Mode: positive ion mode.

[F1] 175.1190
very strong [> 50 %]	175.1188 [precursor]
strong [20–50 %]	70.0675
medium [5–20 %]	60.0584, 116.0704 [C5H10NO2+], 130.0976 [C5H12N3O+], 158.0928 [C6H12N3O2+]
weak [≤ 5 %]	68.0554, 70.0899, 72.0803 [C4H10N+], 91.0589, 112.0893, 114.1057, 115.0864 [C5H11N2O+], 141.0640, 157.1063
-> [M+H]+, C6H14N4O2, N=C(N)NCCCC(N)C(=O)O, Arginine [level 2] No standard was run, so an isomer is possible. RT = 2.9 min

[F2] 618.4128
very strong [> 50 %]	618.4123 [precursor]
strong [20–50 %]	256.2999 [C17H38N+]
medium [5–20 %]	229.1395, 339.2917 [C24H37N+•], 390.2813, 477.3911 [C30H53O4+], 600.3887, 600.4202
weak [≤ 5 %]	88.1099, 95.0884, 109.0989, 121.1031, 135.1168, 155.1027, 177.1240, 195.1338, 229.1693, 257.2987, 258.3220, 280.1269, 280.1377, 334.1531, 340.3479, 352.1466, 411.3132, 455.3399, 462.3023, 487.3980
-> [M+H]+ of PE 27:2, C32H60NO8P (rule-based lipid annotation). RT = 3.0 min

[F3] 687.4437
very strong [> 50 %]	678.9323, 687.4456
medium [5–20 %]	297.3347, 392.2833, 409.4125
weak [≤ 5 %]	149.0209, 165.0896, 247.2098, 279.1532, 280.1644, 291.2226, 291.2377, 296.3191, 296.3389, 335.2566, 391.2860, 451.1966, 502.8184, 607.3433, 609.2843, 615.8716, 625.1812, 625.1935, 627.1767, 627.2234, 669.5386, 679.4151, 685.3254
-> No confident match or formula. RT = 3.1 min

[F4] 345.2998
very strong [> 50 %]	327.2902 [C20H39O3+]
strong [20–50 %]	253.2527 [C17H33O+], 345.3019 [precursor]
medium [5–20 %]	271.2646 [C17H35O2+]
weak [≤ 5 %]	57.0727, 67.0573, 71.0869, 81.0706, 83.0851, 85.1036, 95.0866, 97.1012, 109.1012, 123.1164, 137.1314, 151.1488, 235.2426, 285.1656, 328.0832
-> The ion is C20H41O4+. RT = 3.2 min

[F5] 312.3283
very strong [> 50 %]	312.3252 [precursor]
strong [20–50 %]	267.2676 [C18H35O+]
weak [≤ 5 %]	57.0724, 71.0512, 71.0878, 81.0699, 85.1012, 95.0851, 149.0234, 205.0868, 226.2524, 228.2334 [C14H30NO+], 242.2469 [C15H32NO+], 242.2817, 256.2590, 270.3156, 271.3189, 295.1960
-> The ion is C20H42NO+. RT = 3.4 min

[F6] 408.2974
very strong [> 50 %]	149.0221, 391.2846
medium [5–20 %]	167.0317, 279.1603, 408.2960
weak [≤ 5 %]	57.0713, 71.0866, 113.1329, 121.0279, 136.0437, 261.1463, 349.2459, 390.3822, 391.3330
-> Not annotated. RT = 3.4 min

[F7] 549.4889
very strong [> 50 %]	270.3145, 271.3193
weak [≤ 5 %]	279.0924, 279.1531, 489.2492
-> No confident match or formula. RT = 3.4 min

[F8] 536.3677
very strong [> 50 %]	395.3506 [C25H47O3+], 536.3676 [precursor]
strong [20–50 %]	258.2786 [C16H36NO+]
medium [5–20 %]	257.3001, 270.3123, 281.0532, 518.3590 [C27H53NO6P+], 518.3831
weak [≤ 5 %]	59.0672, 62.0608, 109.0986, 146.1551, 149.0289, 279.1683, 321.3167 [C22H41O+], 415.0452, 501.4202, 534.6736
-> lysophosphatidylethanolamine; LPE 22:1; C27H54NO7P; [M+H]+. RT = 3.5 min

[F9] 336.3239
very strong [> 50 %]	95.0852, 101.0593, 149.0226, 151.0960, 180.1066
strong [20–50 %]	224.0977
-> Not annotated. RT = 3.6 min

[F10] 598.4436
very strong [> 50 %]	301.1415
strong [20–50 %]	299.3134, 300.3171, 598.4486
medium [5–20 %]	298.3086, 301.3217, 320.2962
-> No annotation. RT = 3.6 min

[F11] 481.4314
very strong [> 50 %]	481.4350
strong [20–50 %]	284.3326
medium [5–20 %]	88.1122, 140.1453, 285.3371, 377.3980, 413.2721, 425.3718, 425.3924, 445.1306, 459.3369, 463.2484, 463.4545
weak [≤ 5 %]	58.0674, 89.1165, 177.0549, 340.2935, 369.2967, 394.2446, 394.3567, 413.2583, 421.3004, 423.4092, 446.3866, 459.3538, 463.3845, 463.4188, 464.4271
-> No confident match or formula. RT = 4.2 min

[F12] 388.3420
very strong [> 50 %]	371.3146 [C22H43O4+]
strong [20–50 %]	129.0545 [C6H9O3+], 259.1902 [C14H27O4+]
medium [5–20 %]	101.0603 [C5H9O2+], 111.0444 [C6H7O2+], 147.0653 [C6H11O4+], 241.1802
weak [≤ 5 %]	57.0723, 71.0874, 83.0496, 339.2895, 371.2321
-> The ion is C22H46NO4+. Class: Fatty Acyls. RT = 4.2 min

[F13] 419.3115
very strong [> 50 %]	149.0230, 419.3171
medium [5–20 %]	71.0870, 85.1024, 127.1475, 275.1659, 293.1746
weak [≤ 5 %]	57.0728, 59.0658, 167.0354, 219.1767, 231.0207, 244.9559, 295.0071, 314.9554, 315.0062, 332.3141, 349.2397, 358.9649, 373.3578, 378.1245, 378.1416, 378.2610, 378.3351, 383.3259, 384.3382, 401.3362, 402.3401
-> No annotation. RT = 4.3 min

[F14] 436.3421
very strong [> 50 %]	436.3433 [precursor]
strong [20–50 %]	149.0229 [C8H5O3+], 391.2835 [C24H39O4+]
medium [5–20 %]	167.0350, 261.0388, 279.1603 [C16H23O4+], 360.3675, 395.0872, 418.4001, 419.3137 [C26H43O4+]
weak [≤ 5 %]	57.0751, 88.1127, 113.1279, 121.0286 [C7H5O2+], 270.3122, 271.9763, 280.2965, 282.3170, 286.3093 [C18H40NO+], 376.2881, 376.3086, 376.3885, 377.1195, 377.1380, 378.3410, 378.3663, 401.3445, 419.3559
-> The ion is C26H46NO4+. RT = 4.4 min.
Chance of each structure for C26H42O4 [M+NH4]+: 0.08 Dinonyl phthalate, CCCCCCCCCOC(=O)c1ccccc1C(=O)OCCCCCCCCC; 0.05 bis(2-ethylheptyl) benzene-1,2-dicarboxylate, CCCCCC(CC)COC(=O)c1ccccc1C(=O)OCC(CC)CCCCC; 0.04 Octyl decyl phthalate, CCCCCCCCCCOC(=O)c1ccccc1C(=O)OCCCCCCCC; 0.04 2-octadecoxycarbonylbenzoic acid, CCCCCCCCCCCCCCCCCCOC(=O)c1ccccc1C(=O)O; 0.79 not listed

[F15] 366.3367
very strong [> 50 %]	88.1131 [C5H14N+]
strong [20–50 %]	366.3371 [precursor]
medium [5–20 %]	348.3281 [C23H42NO+]
weak [≤ 5 %]	110.0598, 279.0938, 296.3322, 324.3240, 338.3406
-> The ion is C23H44NO2+. RT = 4.4 min.
Chance of each structure for C23H43NO2 [M+H]+: 0.25 N-pentyl-11-[(2S,3R)-3-pentyloxiran-2-yl]undec-9-enamide, CCCCCNC(=O)CCCCCCCC=CCC1OC1CCCCC; 0.75 not listed

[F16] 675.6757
very strong [> 50 %]	338.3416 [C22H44NO+], 675.6754 [precursor]
strong [20–50 %]	284.3293 [C19H42N+]
medium [5–20 %]	285.3340, 321.3145 [C22H41O+]
weak [≤ 5 %]	282.2781, 303.3045 [C22H39+]
-> The ion is C44H87N2O2+. RT = 4.5 min

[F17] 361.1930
very strong [> 50 %]	361.1934 [precursor]
strong [20–50 %]	249.0666 [C13H14O3P+], 305.1281 [C17H22O3P+]
weak [≤ 5 %]	57.0725, 155.0247, 173.0388, 240.9893, 301.1338
-> Ion C21H30O3P+, likely [M+H]+ of C21H29O3P; structure open. RT = 4.6 min

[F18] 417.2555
very strong [> 50 %]	361.1924 [C21H30O3P+], 417.2554 [precursor]
strong [20–50 %]	249.0671 [C13H14O3P+], 305.1294 [C17H22O3P+]
weak [≤ 5 %]	155.0276
-> Ion C25H38O3P+, likely [M+H]+ of C25H37O3P; structure open. Class: Benzene and substituted derivatives. RT = 4.6 min.
Chance of each structure for C25H37O3P [M+H]+: 0.08 CC(C)(C)c1ccc(OP(C)(=O)Oc2ccc(C(C)(C)C)cc2C(C)(C)C)cc1 (in silico); 0.05 Cc1ccc(OP(O)Oc2ccc(C(C)(C)C)cc2C(C)(C)C)c(C(C)(C)C)c1; 0.04 Cc1cc(C(C)(C)C)ccc1OP(O)Oc1ccc(C(C)(C)C)cc1C(C)(C)C; 0.83 not listed

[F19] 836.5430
very strong [> 50 %]	337.2736 [C21H37O3+], 385.2736, 836.5399 [precursor]
strong [20–50 %]	361.2740 [C23H37O3+], 819.5180 [C46H76O10P+]
medium [5–20 %]	647.5095, 801.5095 [C46H74O9P+]
weak [≤ 5 %]	336.1930, 364.3958 [C25H50N+], 413.2579, 651.5367, 783.5043, 801.4754, 801.5390
-> Ion C46H79NO10P+, likely [M+NH4]+ of C46H75O10P; structure open. RT = 4.7 min

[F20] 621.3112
very strong [> 50 %]	621.3113 [precursor]
strong [20–50 %]	509.1839 [C25H35O7P2+]
medium [5–20 %]	335.1776, 453.1225 [C21H27O7P2+], 565.2490 [C29H43O7P2+]
weak [≤ 5 %]	215.1435 [C15H19O+], 223.0518 [C11H12O3P+], 241.1947, 243.1760, 271.2057 [C19H27O+], 279.1141 [C15H20O3P+], 297.1242, 397.0591 [C17H19O7P2+], 433.1531 [C19H31O7P2+]
-> Ion C33H51O7P2+, likely [M+H]+ of C33H50O7P2; structure open. RT = 4.7 min.
Chance of each structure for C33H50O7P2 [M+H]+: 0.30 CC(C)(C)c1ccc(OP2OCC3(CO2)COP(=O)(Oc2ccc(C(C)(C)C)cc2C(C)(C)C)OC3)c(C(C)(C)C)c1; 0.04 CC(C)(C)c1ccc(OP2(=O)OCC3(CO2)COP(=O)(c2ccc(C(C)(C)C)cc2C(C)(C)C)OC3)c(C(C)(C)C)c1 (in silico); 0.66 not listed

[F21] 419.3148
very strong [> 50 %]	149.0232 [C8H5O3+], 419.3164 [precursor]
strong [20–50 %]	275.1642 [C17H23O3+]
medium [5–20 %]	71.0864 [C5H11+], 85.1022 [C6H13+], 127.1478 [C9H19+], 293.1757 [C17H25O4+]
weak [≤ 5 %]	57.0727, 93.0346, 167.0355, 181.0902, 255.2932, 296.2946, 297.2939, 340.9438, 401.3804
-> The ion is C26H43O4+. RT = 4.9 min

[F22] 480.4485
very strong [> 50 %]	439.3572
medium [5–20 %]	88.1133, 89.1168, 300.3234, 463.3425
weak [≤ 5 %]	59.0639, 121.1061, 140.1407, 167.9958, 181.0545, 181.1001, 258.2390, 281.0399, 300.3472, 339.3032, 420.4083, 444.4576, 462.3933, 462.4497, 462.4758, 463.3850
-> No annotation. RT = 5.0 min

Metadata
Sample origin: Mus musculus
Strain: C57BL/6
Time: 24 weeks of age
Treatment: high-fat diet, diet reversed to control
Material: sciatic nerve
Study: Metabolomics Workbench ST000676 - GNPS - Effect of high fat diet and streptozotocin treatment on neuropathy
